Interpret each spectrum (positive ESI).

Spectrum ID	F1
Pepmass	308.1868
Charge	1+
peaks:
308.1884=9 <C17H26NO4+ (precursor)>
262.1801=2
195.0851=5
194.0822=38 <C10H12NO3+>
148.0767=17 <C9H10NO+>
137.0454=2
122.0685=7
121.0651=100 <C8H9O+>
103.0540=3
93.0701=4 <C7H9+>
91.0543=3
C17H26NO4+; most likely C17H25NO4 as [M+H]+. No structure assigned. Likely class: Carboxylic acids and derivatives. (p = 0.99). Observed at 3.0 min.
Chance of each structure for C17H25NO4 [M+H]+: 0.17 CCCCCC(=O)CC(NCCc1ccc(O)cc1)C(=O)O (in silico); 0.83 something else

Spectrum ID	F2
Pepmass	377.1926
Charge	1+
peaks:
377.1907=32 <C16H29N2O8+ (precursor)>
360.1862=8
359.1830=46 <C16H27N2O7+ (H2O lost)>
342.1718=14
341.1712=100 <C16H25N2O6+ (2 H2O lost)>
323.1572=6
293.1505=38 <C15H21N2O4+ (CH8O4 lost)>
242.1045=7
234.1350=6 <C10H20NO5+>
216.1236=68 <C10H18NO4+>
215.1400=21 <C10H19N2O3+>
198.1128=20 <C10H16NO3+>
149.0623=8
146.0618=9
116.0718=12 <C5H10NO2+>
114.0908=7 <C6H12NO+>
114.0558=6 <C5H8NO2+>
84.0816=9 <C5H10N+>
C16H29N2O8+; most likely C16H28N2O8 as [M+H]+. No structure assigned. Likely class: Carboxylic acids and derivatives. (p = 0.95). Observed at 2.5 min.
Chance of each structure for C16H28N2O8 [M+H]+: 0.14 CC(C)C(NCC(=O)C(O)C(O)C(O)CO)C(=O)N1CCCC1C(=O)O (in silico); 0.86 something else

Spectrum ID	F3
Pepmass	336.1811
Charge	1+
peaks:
334.2736=7
320.1737=10
290.1757=18 <C17H24NO3+ (CH2O2 lost)>
223.0821=12
222.0765=56 <C11H12NO4+>
192.1040=7
176.0714=77 <C10H10NO2+>
162.1113=11
144.1032=7 <C7H14NO2+>
131.0679=7
130.0653=100 <C9H8N+>
127.0397=9 <C6H7O3+>
107.0477=9
105.0687=7
103.0543=7 <C8H7+>
95.0854=8 <C7H11+>
85.0281=18 <C4H5O2+>
84.0806=7 <C5H10N+>
C18H26NO5+; most likely C18H25NO5 as [M+H]+. No structure assigned. Likely class: Carboxylic acids and derivatives. (p = 0.92). Observed at 3.2 min.
Chance of each structure for C18H25NO5 [M+H]+: 0.17 CCCCCC(=O)CC(NC(Cc1ccccc1)C(=O)O)C(=O)O (in silico); 0.83 something else

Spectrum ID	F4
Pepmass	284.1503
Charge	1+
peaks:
284.1484=7 <C14H22NO5+ (precursor)>
267.1382=10
266.1394=100 <C14H20NO4+ (H2O lost)>
266.0794=6
227.1227=4
225.0731=5
211.0871=5
202.1040=5
193.0064=6
184.0341=4
163.0364=4
155.1095=5
149.1361=4
146.0835=5
122.0672=5
121.0649=25 <C8H9O+>
105.0730=4
96.9615=5
Composition C14H22NO5+; not identified further. (p = 0.90). Observed at 1.4 min.

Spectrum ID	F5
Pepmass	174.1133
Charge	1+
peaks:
172.1120=11
167.0497=6
155.1109=19
153.0521=6
137.0985=8
132.1033=61
128.1079=38 <C7H14NO+ (CH2O2 lost)>
128.0710=14 <C6H10NO2+ (C2H6O lost)>
127.1101=15
125.0262=6
116.0671=6
110.0486=7
105.0699=6
93.0212=7
87.1010=7
86.0963=100 <C5H12N+ (C3H4O3 lost)>
82.0622=7
81.9588=6
C8H16NO3+; most likely C8H15NO3 as [M+H]+. No structure assigned. Likely class: Carboxylic acids and derivatives. (p = 0.91). Observed at 2.8 min.
Chance of each structure for C8H15NO3 [M+H]+: 0.26 N-acetyl-l-leucine, CC(=O)NC(CC(C)C)C(=O)O; 0.15 N-Acetyl-allo-isoleucine, CCC(C)C(NC(C)=O)C(=O)O; 0.06 N-acetyl-d-norleucine, CCCCC(NC(C)=O)C(=O)O; 0.53 something else

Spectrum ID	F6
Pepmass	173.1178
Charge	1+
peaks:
156.1114=4
155.1075=100 <C9H15O2+ (H2O lost)>
137.0967=14 <C9H13O+ (2 H2O lost)>
119.0859=11 <C9H11+ (3 H2O lost)>
113.0608=6 <C6H9O2+ (C3H8O lost)>
109.1017=14 <C8H13+ (CH2O2 + H2O lost)>
101.0606=4 <C5H9O2+ (C4H8O lost)>
95.0853=32 <C7H11+ (C2H6O3 lost)>
93.0693=5 <C7H9+ (C2H8O3 lost)>
85.0285=6 <C4H5O2+ (C5H12O lost)>
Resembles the [M+H]+ spectrum of gamma-Decalactone (CCCCCCC1CCC(=O)O1, m/z 171.1380); the precursor differs by +O -CH2. That gives C9H16O3 ([M+H]+). The scaffold is a hypothesis. Observed at 3.3 min.

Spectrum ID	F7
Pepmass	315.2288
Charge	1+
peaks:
315.2289=35 <C16H31N2O4+ (precursor)>
313.2172=6
269.2230=10 <C15H29N2O2+ (CH2O2 lost)>
202.1268=7
201.1247=100 <C9H17N2O3+>
171.1525=3
157.1341=12 <C8H17N2O+>
150.0636=6
149.0604=41 <C9H9O2+>
145.1359=2
142.0862=10 <C7H12NO2+>
128.1063=6
126.0912=10 <C7H12NO+>
105.0335=13 <C7H5O+>
99.0995=3
98.0964=48 <C6H12N+>
86.0956=5
84.0801=24 <C5H10N+>
Tentative composition C16H31N2O4+. (p = 0.77). Observed at 2.8 min.

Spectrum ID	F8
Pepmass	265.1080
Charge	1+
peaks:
265.1078=17 <C14H17O5+ (precursor)>
246.1430=11
245.1406=14
228.1334=13
217.0868=40 <C13H13O3+ (CH4O2 lost)>
205.0869=100 <C12H13O3+ (C2H4O2 lost)>
203.0713=15 <C12H11O3+ (C2H6O2 lost)>
190.0628=58 <C11H10O3+•>
189.1146=21
174.0650=12
173.0604=77 <C11H9O2+ (C3H8O3 lost)>
171.1032=11
156.0596=13
155.0603=12
145.0655=47 <C10H9O+>
125.0965=13 <C8H13O+>
117.0702=17 <C9H9+>
115.0548=26 <C9H7+>
Composition C14H17O5+; not identified further. (p = 0.99). Observed at 2.9 min.

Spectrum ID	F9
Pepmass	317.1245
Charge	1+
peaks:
281.1039=15 <C14H17O6+ (2 H2O lost)>
263.0932=17 <C14H15O5+ (3 H2O lost)>
227.0930=18 <C11H15O5+ (C3H6O3 lost)>
209.0813=40 <C11H13O4+>
197.0820=33 <C10H13O4+>
194.0583=33 <C10H10O4+•>
185.0812=15 <C9H13O4+>
183.0639=11
182.0589=33
178.0631=22 <C10H10O3+•>
167.0699=29 <C9H11O3+>
150.0642=18
149.0598=100 <C9H9O2+>
132.0322=20
123.1172=14 <C9H15+>
121.0648=11 <C8H9O+>
105.0327=41
102.0912=76
C14H21O8+; most likely C14H20O8 as [M+H]+. No structure assigned. (p = 0.91). Observed at 2.7 min.

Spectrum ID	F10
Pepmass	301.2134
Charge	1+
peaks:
301.2124=48 <C15H29N2O4+ (precursor)>
281.1896=7
256.1935=16
255.2052=8
238.1766=6
188.1193=6
187.1090=100 <C8H15N2O3+>
185.0975=3
167.0717=3
143.1183=6 <C7H15N2O+>
128.0717=14 <C6H10NO2+>
125.0615=4
114.0916=36 <C6H12NO+>
112.0755=17 <C6H10NO+>
110.0600=4 <C6H8NO+>
95.0490=5 <C6H7O+>
84.0805=37 <C5H10N+>
80.0494=5 <C5H6N+>
Composition C15H29N2O4+; not identified further. (p = 0.98). Observed at 2.8 min.

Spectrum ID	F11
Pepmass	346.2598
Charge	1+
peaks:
327.1877=10
312.2314=12
311.2224=100 <C18H31O4+ (H2O + NH3 lost)>
309.2026=9
294.2178=13
293.2128=62 <C18H29O3+ (2 H2O + NH3 lost)>
275.2020=25 <C18H27O2+ (H9NO3 lost)>
211.1693=63 <C13H23O2+>
207.1382=10
193.1600=20
183.1068=10
169.1238=13
165.1281=9 <C11H17O+>
163.0759=13 <C10H11O2+>
155.1067=22 <C9H15O2+>
127.1117=30 <C8H15O+>
125.0979=12
123.0824=12
C18H36NO5+; most likely C18H32O5 as [M+NH4]+. No structure assigned. (p = 0.95). Observed at 3.3 min.

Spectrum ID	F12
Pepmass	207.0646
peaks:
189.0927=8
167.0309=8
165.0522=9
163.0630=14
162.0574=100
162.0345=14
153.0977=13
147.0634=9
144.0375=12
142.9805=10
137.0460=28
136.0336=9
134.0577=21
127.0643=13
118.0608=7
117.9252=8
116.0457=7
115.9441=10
Unknown. Observed at 2.4 min.

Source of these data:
Species: Homo sapiens
Instrument: maXis
Preparation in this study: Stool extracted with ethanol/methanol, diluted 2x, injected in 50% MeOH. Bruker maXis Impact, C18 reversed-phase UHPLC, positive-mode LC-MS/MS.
Extract: 90% EtOH
Treatment: antibiotic use within <1 week
Material: stool
Clinical group: vaginal birth
Project: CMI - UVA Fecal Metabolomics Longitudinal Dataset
